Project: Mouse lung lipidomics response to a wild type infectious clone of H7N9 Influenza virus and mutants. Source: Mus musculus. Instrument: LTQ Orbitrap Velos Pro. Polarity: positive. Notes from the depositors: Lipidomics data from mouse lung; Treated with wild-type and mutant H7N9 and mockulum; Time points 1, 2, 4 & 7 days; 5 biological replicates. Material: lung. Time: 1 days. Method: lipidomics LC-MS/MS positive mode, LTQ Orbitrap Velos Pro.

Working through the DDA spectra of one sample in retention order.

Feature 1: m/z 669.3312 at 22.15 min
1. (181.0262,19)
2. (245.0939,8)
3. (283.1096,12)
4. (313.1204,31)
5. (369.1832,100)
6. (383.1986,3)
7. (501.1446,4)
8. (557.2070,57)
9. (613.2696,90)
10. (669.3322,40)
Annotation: No confident match or formula.

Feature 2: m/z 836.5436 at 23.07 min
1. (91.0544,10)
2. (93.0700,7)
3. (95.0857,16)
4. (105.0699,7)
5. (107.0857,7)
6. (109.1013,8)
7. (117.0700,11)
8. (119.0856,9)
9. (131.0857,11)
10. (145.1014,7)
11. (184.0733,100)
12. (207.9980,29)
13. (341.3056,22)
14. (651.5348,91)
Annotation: phosphatidylserine; PS 40:6; C46H78NO10P; [M+H]+.
Annotated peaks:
- 91.0544 = C7H7+
- 93.0700 = C7H9+
- 95.0857 = C7H11+
- 105.0699 = C8H9+
- 107.0857 = C8H11+
- 109.1013 = C8H13+
- 117.0700 = C9H9+
- 119.0856 = C9H11+
- 131.0857 = C10H11+
- 145.1014 = C11H13+
- 341.3056 = C21H41O3+

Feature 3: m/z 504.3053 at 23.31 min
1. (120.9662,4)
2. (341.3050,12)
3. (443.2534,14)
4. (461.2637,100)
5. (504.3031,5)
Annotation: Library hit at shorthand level: LPE 18:0 | C23H48NO7P | [M+Na]+.
Annotated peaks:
- 341.3050 = C21H41O3+
- 443.2534 = C21H41NaO6P+ (loss of C2H7NO)
- 461.2637 = C21H43NaO7P+ (loss of C2H5N)
- 504.3031 = precursor

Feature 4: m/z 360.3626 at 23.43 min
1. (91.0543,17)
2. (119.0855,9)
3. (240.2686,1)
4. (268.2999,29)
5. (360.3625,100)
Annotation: Composition C25H46N+; not identified further.
Annotated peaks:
- 91.0543 = C7H7+
- 119.0855 = C9H11+
- 240.2686 = C16H34N+
- 268.2999 = C18H38N+ (loss of C7H8)
- 360.3625 = precursor

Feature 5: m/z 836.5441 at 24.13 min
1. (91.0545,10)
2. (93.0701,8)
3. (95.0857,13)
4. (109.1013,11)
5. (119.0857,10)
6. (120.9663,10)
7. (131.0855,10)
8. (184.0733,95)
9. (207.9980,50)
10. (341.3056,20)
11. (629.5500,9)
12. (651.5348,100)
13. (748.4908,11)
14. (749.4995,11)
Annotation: phosphatidylserine; PS 40:6; C46H78NO10P; [M+H]+.
Annotated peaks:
- 91.0545 = C7H7+
- 93.0701 = C7H9+
- 95.0857 = C7H11+
- 109.1013 = C8H13+
- 119.0857 = C9H11+
- 131.0855 = C10H11+
- 341.3056 = C21H41O3+
- 629.5500 = C41H73O4+
- 748.4908 = C42H71NO8P+ (loss of C4H8O2)

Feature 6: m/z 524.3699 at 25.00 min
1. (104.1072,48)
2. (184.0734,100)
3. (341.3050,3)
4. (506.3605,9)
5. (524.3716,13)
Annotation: Lipid: LPC 18:0 (C26H54NO7P, [M+H]+).
Annotated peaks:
- 104.1072 = C5H14NO+
- 184.0734 = C5H15NO4P+
- 506.3605 = C26H53NO6P+ (loss of H2O)
- 524.3716 = precursor

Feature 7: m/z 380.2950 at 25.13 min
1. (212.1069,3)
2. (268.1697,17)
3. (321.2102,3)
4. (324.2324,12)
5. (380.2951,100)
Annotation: C26H38NO+; most likely C26H37NO as [M+H]+. No structure assigned.
Annotated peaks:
- 212.1069 = C14H14NO+
- 268.1697 = C18H22NO+
- 324.2324 = C22H30NO+ (loss of C4H8)
- 380.2951 = precursor
Structure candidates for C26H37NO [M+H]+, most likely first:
- 2-phenyl-N-(2,4,6-tritert-butylphenyl)acetamide, CC(C)(C)c1cc(C(C)(C)C)c(NC(=O)Cc2ccccc2)c(C(C)(C)C)c1 0.22
- Cc1ccc(C(=O)Nc2c(C(C)(C)C)cc(C(C)(C)C)cc2C(C)(C)C)cc1 (in silico) 0.04
- not listed 0.74

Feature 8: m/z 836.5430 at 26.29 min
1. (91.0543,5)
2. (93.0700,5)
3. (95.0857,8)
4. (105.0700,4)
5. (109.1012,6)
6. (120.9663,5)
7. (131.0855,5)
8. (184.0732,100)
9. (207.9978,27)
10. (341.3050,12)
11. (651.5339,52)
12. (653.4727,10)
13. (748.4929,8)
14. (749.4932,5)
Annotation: Fragments are those of a phosphatidylserine. Mass fits PS 40:6, C46H78NO10P, as [M+H]+.
Annotated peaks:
- 91.0543 = C7H7+
- 93.0700 = C7H9+
- 95.0857 = C7H11+
- 105.0700 = C8H9+
- 109.1012 = C8H13+
- 131.0855 = C10H11+
- 341.3050 = C21H41O3+
- 748.4929 = C42H71NO8P+ (loss of C4H8O2)

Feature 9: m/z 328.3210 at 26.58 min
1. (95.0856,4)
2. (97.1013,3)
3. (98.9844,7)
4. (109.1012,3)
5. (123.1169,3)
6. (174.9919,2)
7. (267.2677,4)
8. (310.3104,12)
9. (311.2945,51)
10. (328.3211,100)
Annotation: NAE 18:0, CCCCCCCCCCCCCCCCCC(=O)NCCO or a close isomer (C20H41NO2, [M+H]+).
Annotated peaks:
- 95.0856 = C7H11+
- 97.1013 = C7H13+
- 109.1012 = C8H13+
- 123.1169 = C9H15+
- 267.2677 = C18H35O+ (loss of C2H7NO)
- 310.3104 = C20H40NO+ (loss of H2O)
- 311.2945 = C20H39O2+ (loss of NH3)
- 328.3211 = precursor
Structure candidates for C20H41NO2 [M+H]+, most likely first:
- NAE 18:0, CCCCCCCCCCCCCCCCCC(=O)NCCO 0.35
- not listed 0.65

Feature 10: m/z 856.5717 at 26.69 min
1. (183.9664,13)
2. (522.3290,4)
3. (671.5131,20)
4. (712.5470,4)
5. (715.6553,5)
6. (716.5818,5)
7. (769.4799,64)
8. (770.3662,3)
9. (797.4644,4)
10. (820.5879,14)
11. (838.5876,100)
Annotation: Not annotated.

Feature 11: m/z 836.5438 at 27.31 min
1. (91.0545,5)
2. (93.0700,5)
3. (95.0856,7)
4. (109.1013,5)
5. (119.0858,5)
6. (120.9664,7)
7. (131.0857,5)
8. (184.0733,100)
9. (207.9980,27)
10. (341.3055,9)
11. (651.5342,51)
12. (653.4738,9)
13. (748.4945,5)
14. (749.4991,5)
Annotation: [M+H]+ of PS 40:6, C46H78NO10P (rule-based lipid annotation).
Annotated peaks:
- 91.0545 = C7H7+
- 93.0700 = C7H9+
- 95.0856 = C7H11+
- 109.1013 = C8H13+
- 119.0858 = C9H11+
- 131.0857 = C10H11+
- 341.3055 = C21H41O3+
- 653.4738 = C34H70O9P+
- 748.4945 = C42H71NO8P+ (loss of C4H8O2)

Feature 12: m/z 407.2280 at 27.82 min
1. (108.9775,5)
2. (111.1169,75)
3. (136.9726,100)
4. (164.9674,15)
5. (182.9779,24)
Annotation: C20H39O4S2+; most likely C20H38O4S2 as [M+H]+. No structure assigned.
Annotated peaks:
- 108.9775 = C2H5OS2+
- 111.1169 = C8H15+
- 136.9726 = C3H5O2S2+
- 164.9674 = C4H5O3S2+
- 182.9779 = C4H7O4S2+
Structure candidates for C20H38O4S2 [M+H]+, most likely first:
- CCCCC(CC)COC(=O)CSSCC(=O)OCC(CC)CCCC 0.14
- CC(C)CCCCCOC(=O)CSSCC(=O)OCCCCCC(C)C 0.12
- octyl 2-[(2-octoxy-2-oxoethyl)disulfanyl]acetate, CCCCCCCCOC(=O)CSSCC(=O)OCCCCCCCC 0.06
- not listed 0.68
